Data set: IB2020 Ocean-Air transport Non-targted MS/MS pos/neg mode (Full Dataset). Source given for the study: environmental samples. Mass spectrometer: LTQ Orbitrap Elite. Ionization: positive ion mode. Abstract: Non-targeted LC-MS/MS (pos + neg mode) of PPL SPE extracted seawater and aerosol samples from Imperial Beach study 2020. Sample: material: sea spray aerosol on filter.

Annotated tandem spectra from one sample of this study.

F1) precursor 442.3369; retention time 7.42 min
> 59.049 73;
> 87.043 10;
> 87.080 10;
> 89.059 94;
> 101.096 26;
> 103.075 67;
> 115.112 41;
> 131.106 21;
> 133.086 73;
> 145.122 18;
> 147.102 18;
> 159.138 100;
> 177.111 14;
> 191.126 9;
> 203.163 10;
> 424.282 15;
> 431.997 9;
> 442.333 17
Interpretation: Ion C21H48NO8+, likely [M+NH4]+ of C21H44O8; structure open. Confidence 0.92.
Peak formulas, by exact mass: m/z 59.049 C3H7O+; m/z 87.043 C4H7O2+; m/z 87.080 C5H11O+; m/z 89.059 C4H9O2+; m/z 101.096 C6H13O+; m/z 103.075 C5H11O2+; m/z 115.112 C7H15O+; m/z 131.106 C7H15O2+; m/z 133.086 C6H13O3+; m/z 145.122 C8H17O2+; m/z 147.102 C7H15O3+; m/z 159.138 C9H19O2+; m/z 177.111 C8H17O4+; m/z 191.126 C9H19O4+; m/z 203.163 C11H23O3+; m/z 442.333 C21H48NO8+ precursor
Chance of each structure for C21H44O8 [M+NH4]+: CCCCOCCOCCOCCOCCOCCOCCOCCOCCC (in silico) (0.07); CCCCOCCOCCOCCOCCOCCOCCOCCOC(C)C (0.05); other (0.88)

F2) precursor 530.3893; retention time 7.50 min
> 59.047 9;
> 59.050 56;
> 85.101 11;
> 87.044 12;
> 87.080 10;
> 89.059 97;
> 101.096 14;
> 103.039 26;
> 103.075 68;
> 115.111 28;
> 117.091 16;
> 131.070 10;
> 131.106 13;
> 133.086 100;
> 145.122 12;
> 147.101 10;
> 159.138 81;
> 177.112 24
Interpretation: Ion C25H56NO10+, likely [M+NH4]+ of C25H52O10; structure open. Confidence 0.92.
Peak formulas, by exact mass: m/z 59.050 C3H7O+; m/z 85.101 C6H13+; m/z 87.044 C4H7O2+; m/z 87.080 C5H11O+; m/z 89.059 C4H9O2+; m/z 101.096 C6H13O+; m/z 103.039 C4H7O3+; m/z 103.075 C5H11O2+; m/z 115.111 C7H15O+; m/z 117.091 C6H13O2+; m/z 131.070 C6H11O3+; m/z 131.106 C7H15O2+; m/z 133.086 C6H13O3+; m/z 145.122 C8H17O2+; m/z 147.101 C7H15O3+; m/z 159.138 C9H19O2+; m/z 177.112 C8H17O4+

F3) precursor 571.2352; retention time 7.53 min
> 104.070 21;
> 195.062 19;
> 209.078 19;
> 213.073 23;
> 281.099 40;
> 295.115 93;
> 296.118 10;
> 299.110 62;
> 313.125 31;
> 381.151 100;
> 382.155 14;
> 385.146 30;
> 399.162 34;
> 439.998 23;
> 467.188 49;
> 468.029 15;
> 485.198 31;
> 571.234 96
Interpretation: Ion C25H40NaO13+, likely [M+Na]+ of C25H40O13; structure open. Confidence 0.94.
Peak formulas, by exact mass: m/z 195.062 C8H12NaO4+; m/z 209.078 C9H14NaO4+; m/z 213.073 C8H14NaO5+; m/z 281.099 C12H18NaO6+; m/z 295.115 C13H20NaO6+; m/z 299.110 C12H20NaO7+; m/z 313.125 C13H22NaO7+; m/z 381.151 C17H26NaO8+; m/z 385.146 C16H26NaO9+; m/z 399.162 C17H28NaO9+; m/z 467.188 C21H32NaO10+; m/z 485.198 C21H34NaO11+ (loss of C4H6O2); m/z 571.234 C25H40NaO13+ precursor
Chance of each structure for C25H40O13 [M+Na]+: COC(=O)CC(C)OC(=O)CC(C)OC(=O)CC(C)OC(=O)CC(C)OC(=O)CC(C)OC(=O)CC(C)O (in silico) (0.18); CCC(O)C(=O)OC(CC)C(=O)OC(CC)C(=O)OC(CC)C(=O)OC(CC)C(=O)OC(CC)C(=O)OC (0.04); other (0.78)

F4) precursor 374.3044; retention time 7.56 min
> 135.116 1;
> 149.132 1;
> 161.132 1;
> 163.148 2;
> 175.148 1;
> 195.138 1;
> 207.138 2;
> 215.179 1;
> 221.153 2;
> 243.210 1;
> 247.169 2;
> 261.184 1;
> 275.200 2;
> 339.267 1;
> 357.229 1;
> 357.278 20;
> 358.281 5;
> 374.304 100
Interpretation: Tentative composition C24H40NO2+. Confidence 0.83.
Peak formulas, by exact mass: m/z 135.116 C10H15+; m/z 149.132 C11H17+; m/z 161.132 C12H17+; m/z 163.148 C12H19+; m/z 175.148 C13H19+; m/z 195.138 C12H19O2+; m/z 207.138 C13H19O2+; m/z 215.179 C16H23+; m/z 221.153 C14H21O2+; m/z 243.210 C18H27+; m/z 247.169 C16H23O2+; m/z 261.184 C17H25O2+; m/z 275.200 C18H27O2+ (loss of C6H13N); m/z 339.267 C24H35O+ (loss of H2O + NH3); m/z 357.278 C24H37O2+ (loss of NH3); m/z 374.304 C24H40NO2+ precursor

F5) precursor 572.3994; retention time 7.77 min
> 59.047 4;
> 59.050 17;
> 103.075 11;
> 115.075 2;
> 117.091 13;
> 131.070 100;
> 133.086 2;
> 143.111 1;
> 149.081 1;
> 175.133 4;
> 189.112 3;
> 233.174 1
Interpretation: Ion C27H58NO11+, likely [M+NH4]+ of C27H54O11; structure open. Confidence 0.97.
Peak formulas, by exact mass: m/z 59.050 C3H7O+; m/z 103.075 C5H11O2+; m/z 117.091 C6H13O2+; m/z 131.070 C6H11O3+; m/z 175.133 C9H19O3+
Chance of each structure for C27H54O11 [M+NH4]+: CC(O)COC(C)COC(C)COC(C)COC(C)COC(C)COC(C)COC(C)COC(C)C(=O)O (in silico) (0.21); CC(O)COC(C)COC(C)COC(C)C(=O)OC(C)COC(C)COC(C)COC(C)COC(C)CO (0.06); CC(O)COC(C)COC(C)COC(C)COC(C)COC(C)COC(C)COC(C)COCCC(=O)O (0.04); other (0.69)

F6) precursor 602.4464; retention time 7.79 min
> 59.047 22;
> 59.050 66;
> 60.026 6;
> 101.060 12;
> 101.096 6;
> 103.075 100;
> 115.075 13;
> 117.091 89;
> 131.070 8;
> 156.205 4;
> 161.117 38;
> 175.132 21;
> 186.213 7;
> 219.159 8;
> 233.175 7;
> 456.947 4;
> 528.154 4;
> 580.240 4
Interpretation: Ion C29H64NO11+, likely [M+NH4]+ of C29H60O11; structure open. Confidence 0.97.
Peak formulas, by exact mass: m/z 59.050 C3H7O+; m/z 101.060 C5H9O2+; m/z 101.096 C6H13O+; m/z 103.075 C5H11O2+; m/z 115.075 C6H11O2+; m/z 117.091 C6H13O2+; m/z 131.070 C6H11O3+; m/z 161.117 C8H17O3+; m/z 175.132 C9H19O3+; m/z 219.159 C11H23O4+

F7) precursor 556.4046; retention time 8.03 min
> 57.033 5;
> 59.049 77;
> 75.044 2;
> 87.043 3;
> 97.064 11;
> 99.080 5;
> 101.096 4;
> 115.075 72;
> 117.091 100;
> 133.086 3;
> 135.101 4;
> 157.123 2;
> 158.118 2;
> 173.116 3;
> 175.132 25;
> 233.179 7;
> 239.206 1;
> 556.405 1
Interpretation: Ion C27H58NO10+, likely [M+NH4]+ of C27H54O10; structure open. Confidence 0.95.
Peak formulas, by exact mass: m/z 57.033 C3H5O+; m/z 59.049 C3H7O+; m/z 97.064 C6H9O+; m/z 99.080 C6H11O+; m/z 101.096 C6H13O+; m/z 115.075 C6H11O2+; m/z 117.091 C6H13O2+; m/z 175.132 C9H19O3+; m/z 556.405 C27H58NO10+ precursor
Chance of each structure for C27H54O10 [M+NH4]+: CC(O)COC(C)COC(C)COC(C)COC(C)COC(C)COC(C)COC(C)COCC1CO1 (in silico) (0.11); CC(CO)OCC(C)OCC(C)OCC(C)OCC(C)OCC(C)OCC(C)OCC(C)OCC1CO1 (in silico) (0.03); other (0.86)

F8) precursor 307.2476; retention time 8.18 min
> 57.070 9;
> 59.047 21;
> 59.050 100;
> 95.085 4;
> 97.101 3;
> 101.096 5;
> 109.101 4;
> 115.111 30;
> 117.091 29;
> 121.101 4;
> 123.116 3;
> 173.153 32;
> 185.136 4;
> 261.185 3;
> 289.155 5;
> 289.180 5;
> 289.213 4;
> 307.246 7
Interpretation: Ion C16H35O5+, likely [M+H]+ of C16H34O5; structure open. Confidence 0.98.
Peak formulas, by exact mass: m/z 57.070 C4H9+; m/z 59.050 C3H7O+; m/z 95.085 C7H11+; m/z 101.096 C6H13O+; m/z 115.111 C7H15O+; m/z 117.091 C6H13O2+; m/z 173.153 C10H21O2+; m/z 307.246 C16H35O5+ precursor
Chance of each structure for C16H34O5 [M+H]+: CCCCOCC(C)OCC(C)OCC(C)OCC(C)O (0.13); 2-[2-[2-(2-butoxypropoxy)propoxy]propoxy]propan-1-ol, CCCCOC(C)COC(C)COC(C)COC(C)CO (0.04); other (0.83)

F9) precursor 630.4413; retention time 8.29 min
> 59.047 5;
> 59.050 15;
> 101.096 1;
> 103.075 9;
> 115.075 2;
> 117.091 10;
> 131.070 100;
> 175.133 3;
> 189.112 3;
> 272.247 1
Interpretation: Ion C30H64NO12+, likely [M+NH4]+ of C30H60O12; structure open. Confidence 0.95.
Peak formulas, by exact mass: m/z 59.050 C3H7O+; m/z 103.075 C5H11O2+; m/z 117.091 C6H13O2+; m/z 131.070 C6H11O3+
Chance of each structure for C30H60O12 [M+NH4]+: CC(O)COC(C)COC(C)COC(C)COC(C)COC(C)COC(C)COC(C)COC(C)COC(C)C(=O)O (in silico) (0.09); CC(O)COC(C)COC(C)COC(C)COC(C)COC(C)COC(C)COC(C)COC(C)COCCC(=O)O (0.06); other (0.85)

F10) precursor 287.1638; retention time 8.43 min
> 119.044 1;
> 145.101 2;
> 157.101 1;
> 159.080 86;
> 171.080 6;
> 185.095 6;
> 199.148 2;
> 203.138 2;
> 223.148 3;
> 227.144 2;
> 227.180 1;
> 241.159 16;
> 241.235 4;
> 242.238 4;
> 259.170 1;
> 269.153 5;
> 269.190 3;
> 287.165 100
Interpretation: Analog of 1,4a-dimethyl-9-oxo-7-propan-2-yl-3,4,10,10a-tetrahydro-2H-phenanthrene-1-carboxylic acid (CC(C)c1ccc2c(c1)C(=O)CC1C(C)(C(=O)O)CCCC21C); mass difference -28.0313, -C2H4. Formula C18H22O3, [M+H]+. Treat the relationship as a lead only.
Peak formulas, by exact mass: m/z 145.101 C11H13+; m/z 159.080 C11H11O+; m/z 171.080 C12H11O+; m/z 185.095 C13H13O+; m/z 199.148 C15H19+ (loss of C3H4O3); m/z 223.148 C17H19+ (loss of CH2O2 + H2O); m/z 241.159 C17H21O+ (loss of CH2O2); m/z 287.165 C18H23O3+ precursor

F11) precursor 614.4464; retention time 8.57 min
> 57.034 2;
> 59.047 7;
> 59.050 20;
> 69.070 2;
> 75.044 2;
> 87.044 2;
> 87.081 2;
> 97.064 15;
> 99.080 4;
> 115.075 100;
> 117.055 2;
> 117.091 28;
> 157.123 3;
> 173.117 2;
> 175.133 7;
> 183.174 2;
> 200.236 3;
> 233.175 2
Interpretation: Ion C30H64NO11+, likely [M+NH4]+ of C30H60O11; structure open. Confidence 0.94.
Peak formulas, by exact mass: m/z 59.050 C3H7O+; m/z 97.064 C6H9O+; m/z 115.075 C6H11O2+; m/z 117.091 C6H13O2+; m/z 175.133 C9H19O3+
Chance of each structure for C30H60O11 [M+NH4]+: CC(O)COC(C)COC(C)COC(C)COC(C)COC(C)COC(C)COC(C)COC(C)COCC1CO1 (in silico) (0.13); other (0.87)

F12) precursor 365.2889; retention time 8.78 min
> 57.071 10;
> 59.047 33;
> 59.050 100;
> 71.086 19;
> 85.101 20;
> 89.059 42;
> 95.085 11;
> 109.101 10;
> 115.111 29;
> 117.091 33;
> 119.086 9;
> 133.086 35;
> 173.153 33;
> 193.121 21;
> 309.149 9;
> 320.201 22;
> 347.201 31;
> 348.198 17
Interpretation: Ion C19H41O6+, likely [M+H]+ of C19H40O6; structure open. Confidence 0.93.
Peak formulas, by exact mass: m/z 57.071 C4H9+; m/z 59.050 C3H7O+; m/z 71.086 C5H11+; m/z 85.101 C6H13+; m/z 89.059 C4H9O2+; m/z 95.085 C7H11+; m/z 109.101 C8H13+; m/z 115.111 C7H15O+; m/z 117.091 C6H13O2+; m/z 119.086 C9H11+; m/z 133.086 C6H13O3+; m/z 173.153 C10H21O2+; m/z 193.121 C12H17O2+
Chance of each structure for C19H40O6 [M+H]+: 5,8,11,14-tetramethyl-4,7,10,13,16-pentaoxaicosan-2-ol, CCCCOCC(C)OCC(C)OCC(C)OCC(C)OCC(C)O (0.11); CCCCOC(C)COC(C)COC(C)COC(C)COC(C)CO (0.10); CC(C)COC(C)COC(C)COC(C)COC(C)COC(C)CO (0.05); other (0.74)
